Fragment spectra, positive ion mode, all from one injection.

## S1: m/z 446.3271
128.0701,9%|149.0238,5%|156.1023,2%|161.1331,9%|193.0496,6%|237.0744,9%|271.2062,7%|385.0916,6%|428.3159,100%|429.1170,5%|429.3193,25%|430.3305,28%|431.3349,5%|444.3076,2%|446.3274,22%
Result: Composition C27H44NO4+; not identified further. Class: Steroids and steroid derivatives. (p = 0.99). Retention 191 s.
Peak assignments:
446.3274 precursor
428.3159 C27H42NO3+
271.2062 C19H27O+
193.0496 C10H9O4+
161.1331 C12H17+
149.0238 C8H5O3+
128.0701 C6H10NO2+

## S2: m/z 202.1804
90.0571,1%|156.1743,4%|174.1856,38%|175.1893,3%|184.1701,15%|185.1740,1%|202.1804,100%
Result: Likely formula C11H23NO2 ([M+H]+, ion C11H24NO2+). (p = 0.97). Retention 197 s.
Peak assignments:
202.1804 precursor
184.1701 C11H22NO+
174.1856 C10H24NO+
156.1743 C10H22N+
Possible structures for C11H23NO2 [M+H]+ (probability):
CCCCCCCCN(C=O)CCO (in silico) (0.18)
none of these (0.82)

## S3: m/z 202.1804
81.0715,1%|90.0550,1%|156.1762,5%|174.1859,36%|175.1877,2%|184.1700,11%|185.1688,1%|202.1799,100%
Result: Likely formula C11H23NO2 ([M+H]+, ion C11H24NO2+). (p = 0.97). Retention 196 s.
Peak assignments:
202.1799 precursor
184.1700 C11H22NO+
174.1859 C10H24NO+
Possible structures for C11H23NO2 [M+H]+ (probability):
CCCCCCCCN(C=O)CCO (in silico) (0.18)
none of these (0.82)

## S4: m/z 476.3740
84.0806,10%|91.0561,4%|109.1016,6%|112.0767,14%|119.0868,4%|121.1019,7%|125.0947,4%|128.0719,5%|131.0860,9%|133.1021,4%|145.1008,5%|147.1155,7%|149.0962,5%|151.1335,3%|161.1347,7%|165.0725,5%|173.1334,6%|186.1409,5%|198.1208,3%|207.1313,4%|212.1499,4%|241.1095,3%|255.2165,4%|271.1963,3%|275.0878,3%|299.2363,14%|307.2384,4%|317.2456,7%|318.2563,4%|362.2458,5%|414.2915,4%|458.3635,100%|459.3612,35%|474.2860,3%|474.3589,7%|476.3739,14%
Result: Composition C29H50NO4+; not identified further. (p = 0.94). Retention 197 s.
Peak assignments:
476.3739 precursor
458.3635 C29H48NO3+
299.2363 C21H31O+
149.0962 C10H13O+
145.1008 C11H13+
133.1021 C10H13+
131.0860 C10H11+
121.1019 C9H13+
109.1016 C8H13+
84.0806 C5H10N+

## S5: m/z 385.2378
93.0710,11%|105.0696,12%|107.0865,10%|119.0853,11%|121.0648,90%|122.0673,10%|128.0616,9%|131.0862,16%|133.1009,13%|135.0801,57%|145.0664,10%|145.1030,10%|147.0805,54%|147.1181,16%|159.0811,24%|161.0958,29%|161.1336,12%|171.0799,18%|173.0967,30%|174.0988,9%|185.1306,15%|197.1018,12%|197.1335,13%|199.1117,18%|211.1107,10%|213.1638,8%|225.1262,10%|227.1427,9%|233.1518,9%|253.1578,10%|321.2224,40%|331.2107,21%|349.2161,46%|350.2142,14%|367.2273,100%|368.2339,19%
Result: Likely formula C24H32O4 ([M+H]+, ion C24H33O4+). (p = 0.92). Retention 206 s.
Peak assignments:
368.2339 C24H32O3+•
367.2273 C24H31O3+
349.2161 C24H29O2+
253.1578 C18H21O+
227.1427 C16H19O+
213.1638 C16H21+
211.1107 C15H15O+
199.1117 C14H15O+
173.0967 C12H13O+
171.0799 C12H11O+
161.0958 C11H13O+
159.0811 C11H11O+
147.0805 C10H11O+
135.0801 C9H11O+
133.1009 C10H13+
131.0862 C10H11+
121.0648 C8H9O+
119.0853 C9H11+
107.0865 C8H11+
105.0696 C8H9+
Possible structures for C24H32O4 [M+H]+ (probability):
CC(CCC(=O)O)C1CCC2C3CCC4=CC(=O)C=CC4(C)C3CC(=O)C12C (0.29)
CC12C=CC(=O)C=C1CCC1C2CCC2(C)C1C1CCC1C2(O)CCC(=O)O (0.07)
none of these (0.64)

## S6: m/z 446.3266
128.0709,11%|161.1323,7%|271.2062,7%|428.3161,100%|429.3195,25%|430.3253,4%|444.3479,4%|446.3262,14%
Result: Composition C27H44NO4+; not identified further. (p = 1.00). Retention 195 s.
Peak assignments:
446.3262 precursor
428.3161 C27H42NO3+
271.2062 C19H27O+
161.1323 C12H17+
128.0709 C6H10NO2+

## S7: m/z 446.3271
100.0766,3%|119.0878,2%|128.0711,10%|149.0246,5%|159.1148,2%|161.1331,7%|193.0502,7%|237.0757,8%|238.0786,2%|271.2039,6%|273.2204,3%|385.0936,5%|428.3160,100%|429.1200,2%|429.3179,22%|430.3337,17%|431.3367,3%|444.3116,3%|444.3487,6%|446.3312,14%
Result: Composition C27H44NO4+; not identified further. (p = 1.00). Retention 192 s.
Peak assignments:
446.3312 precursor
428.3160 C27H42NO3+
193.0502 C10H9O4+
161.1331 C12H17+
128.0711 C6H10NO2+

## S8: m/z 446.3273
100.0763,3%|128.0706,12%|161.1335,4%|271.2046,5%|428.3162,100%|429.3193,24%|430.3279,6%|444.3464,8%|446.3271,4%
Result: Composition C27H44NO4+; not identified further. (p = 1.00). Retention 193 s.
Peak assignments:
446.3271 precursor
428.3162 C27H42NO3+
128.0706 C6H10NO2+

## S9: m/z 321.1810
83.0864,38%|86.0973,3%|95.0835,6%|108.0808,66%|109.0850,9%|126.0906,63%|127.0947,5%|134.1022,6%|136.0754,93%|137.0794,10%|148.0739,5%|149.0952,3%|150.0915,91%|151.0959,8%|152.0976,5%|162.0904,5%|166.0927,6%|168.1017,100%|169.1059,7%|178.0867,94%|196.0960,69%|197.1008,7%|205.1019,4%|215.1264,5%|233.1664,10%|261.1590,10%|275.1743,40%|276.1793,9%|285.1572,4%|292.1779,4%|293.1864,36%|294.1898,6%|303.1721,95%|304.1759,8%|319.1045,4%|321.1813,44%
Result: Likely formula C17H24N2O4 ([M+H]+, ion C17H25N2O4+). (p = 0.91). Retention 171 s.
Peak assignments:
321.1813 precursor
293.1864 C16H25N2O3+
275.1743 C16H23N2O2+
261.1590 C15H21N2O2+
196.0960 C10H14NO3+
178.0867 C10H12NO2+
168.1017 C9H14NO2+
162.0904 C10H12NO+
150.0915 C9H12NO+
136.0754 C8H10NO+
126.0906 C7H12NO+
108.0808 C7H10N+
83.0864 C6H11+

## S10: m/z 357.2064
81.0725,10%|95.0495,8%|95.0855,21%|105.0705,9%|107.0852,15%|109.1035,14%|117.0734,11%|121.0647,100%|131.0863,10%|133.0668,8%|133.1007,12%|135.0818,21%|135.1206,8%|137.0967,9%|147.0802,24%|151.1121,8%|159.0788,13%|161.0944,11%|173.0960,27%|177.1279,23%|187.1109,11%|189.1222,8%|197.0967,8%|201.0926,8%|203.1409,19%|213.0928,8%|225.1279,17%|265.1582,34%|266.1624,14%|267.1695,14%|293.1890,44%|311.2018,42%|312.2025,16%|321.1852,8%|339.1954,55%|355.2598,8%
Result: Composition C22H29O4+; not identified further. Class: Steroids and steroid derivatives. (p = 1.00). Retention 188 s.
Peak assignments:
339.1954 C22H27O3+
321.1852 C22H25O2+
293.1890 C21H25O+
265.1582 C19H21O+
225.1279 C16H17O+
197.0967 C14H13O+
187.1109 C13H15O+
177.1279 C12H17O+
173.0960 C12H13O+
151.1121 C10H15O+
147.0802 C10H11O+
137.0967 C9H13O+
133.1007 C10H13+
131.0863 C10H11+
121.0647 C8H9O+
107.0852 C8H11+
105.0705 C8H9+
95.0855 C7H11+
95.0495 C6H7O+

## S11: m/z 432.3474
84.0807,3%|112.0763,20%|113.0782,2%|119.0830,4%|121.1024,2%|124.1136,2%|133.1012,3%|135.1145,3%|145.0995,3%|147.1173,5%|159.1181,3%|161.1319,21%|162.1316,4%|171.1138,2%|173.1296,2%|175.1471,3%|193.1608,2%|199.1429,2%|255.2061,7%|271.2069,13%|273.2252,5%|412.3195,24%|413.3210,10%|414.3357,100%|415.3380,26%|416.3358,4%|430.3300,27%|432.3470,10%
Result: Likely formula C27H45NO3 ([M+H]+, ion C27H46NO3+). Class: Steroids and steroid derivatives. (p = 0.94). Retention 204 s.
Peak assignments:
432.3470 precursor
414.3357 C27H44NO2+
161.1319 C12H17+
147.1173 C11H15+
112.0763 C6H10NO+
Possible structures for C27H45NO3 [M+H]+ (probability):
CC1CNC2C(C)C3C(CC4C5CCC6CC(O)CCC6(C)C5CCC43C)OC2(O)C1 (0.11)
CC1CNC2(CC1O)OC1CC3C4CCC5CC(O)CCC5(C)C4CCC3(C)C1C2C (0.06)
Peimine, CC1CCC2N(C1)CC1C3CC4C(CC(O)C5CC(O)CCC54C)C3CCC1C2(C)O (0.04)
none of these (0.79)

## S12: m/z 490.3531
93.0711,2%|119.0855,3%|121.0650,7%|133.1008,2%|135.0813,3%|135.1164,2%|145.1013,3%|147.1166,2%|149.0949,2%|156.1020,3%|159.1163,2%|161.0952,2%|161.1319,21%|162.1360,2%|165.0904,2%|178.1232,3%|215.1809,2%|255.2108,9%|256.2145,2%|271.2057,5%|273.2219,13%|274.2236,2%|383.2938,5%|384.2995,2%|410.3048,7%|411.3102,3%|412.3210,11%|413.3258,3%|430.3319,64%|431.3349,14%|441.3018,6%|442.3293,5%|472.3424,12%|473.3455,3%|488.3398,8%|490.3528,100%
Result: Composition C29H48NO5+; not identified further. (p = 1.00). Retention 205 s.
Peak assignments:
490.3528 precursor
472.3424 C29H46NO4+
430.3319 C27H44NO3+
412.3210 C27H42NO2+
410.3048 C27H40NO2+
383.2938 C26H39O2+
273.2219 C19H29O+
271.2057 C19H27O+
255.2108 C19H27+
178.1232 C11H16NO+
161.1319 C12H17+
156.1020 C8H14NO2+
135.0813 C9H11O+
121.0650 C8H9O+
119.0855 C9H11+

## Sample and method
Organism: Homo sapiens
MS platform: maXis
This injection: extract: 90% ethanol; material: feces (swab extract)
Project: AMG 500 09202016
Accession: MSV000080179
